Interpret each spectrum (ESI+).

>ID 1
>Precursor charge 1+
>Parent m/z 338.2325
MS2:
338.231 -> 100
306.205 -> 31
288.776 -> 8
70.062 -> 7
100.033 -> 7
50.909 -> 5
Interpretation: Ion formula C19H32NO4+; adduct and structure open. (p = 0.91). Eluted at 4.6 min.
Peak formulas, by exact mass: 306.205 C18H28NO3+ (loss of CH4O); 338.231 C19H32NO4+ precursor
Possible structures for C19H31NO4 [M+H]+ (probability): C=C1CCCC2(C)CC3OC(=O)C(CNCC(OC)OC)C3CC12: 23%; COCCCNCC1C(=O)OC2CC3(C)CCCC4(CO4)C3CC21: 16%; COC1CC2C(CCN3CC4C(CCC5OCOC54)CC23)CC1O: 3%; not listed: 58%

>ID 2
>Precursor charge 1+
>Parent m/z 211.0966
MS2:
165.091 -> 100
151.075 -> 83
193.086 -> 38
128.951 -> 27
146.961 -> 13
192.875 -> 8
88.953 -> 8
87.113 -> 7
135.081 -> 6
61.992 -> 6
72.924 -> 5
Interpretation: C11H15O4+; most likely C11H14O4 as [M+H]+. No structure assigned. Likely class: Phenylpropanoic acids. (p = 0.96). Eluted at 3.9 min.
Peak formulas, by exact mass: 135.081 C9H11O+ (loss of C2H4O3); 151.075 C9H11O2+ (loss of C2H4O2); 165.091 C10H13O2+ (loss of CH2O2); 193.086 C11H13O3+ (loss of H2O)
Possible structures for C11H14O4 [M+H]+ (probability): 3-(3,5-dimethoxyphenyl)propanoic acid, COc1cc(CCC(=O)O)cc(OC)c1: 38%; not listed: 62%

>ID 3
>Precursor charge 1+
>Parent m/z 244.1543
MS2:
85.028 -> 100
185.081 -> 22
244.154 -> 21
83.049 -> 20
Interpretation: Ion formula C12H22NO4+; adduct and structure open. Likely class: Fatty Acyls. (p = 1.00). Eluted at 1.3 min.
Peak formulas, by exact mass: 83.049 C5H7O+; 85.028 C4H5O2+; 185.081 C9H13O4+ (loss of C3H9N); 244.154 C12H22NO4+ precursor

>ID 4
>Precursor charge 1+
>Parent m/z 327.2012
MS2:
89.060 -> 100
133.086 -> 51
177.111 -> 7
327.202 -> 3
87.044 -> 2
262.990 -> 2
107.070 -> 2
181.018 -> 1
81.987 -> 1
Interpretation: Ion formula C14H31O8+; adduct and structure open. (p = 1.00). Eluted at 2.2 min.
Peak formulas, by exact mass: 89.060 C4H9O2+; 133.086 C6H13O3+; 177.111 C8H17O4+; 327.202 C14H31O8+ precursor

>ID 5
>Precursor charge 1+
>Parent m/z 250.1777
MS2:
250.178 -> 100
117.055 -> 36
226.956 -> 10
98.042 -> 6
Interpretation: Ion formula C13H25NNaO2+; adduct and structure open. Another ion of the same compound would help confirm this. (p = 0.94). Eluted at 4.6 min.

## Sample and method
Organism or sample type: Homo sapiens
Instrument: Q Exactive
Run details: clinical group: sleep deprivation; sampling clock time: 5:20; method: C18 positive mode Q Exactive; time: Visit2; extract: methanol-water (4:1); material: blood plasma
Data set: ONR Primary - Human-Plasma
Keywords: GNPS, metabolomics, sleep, humans
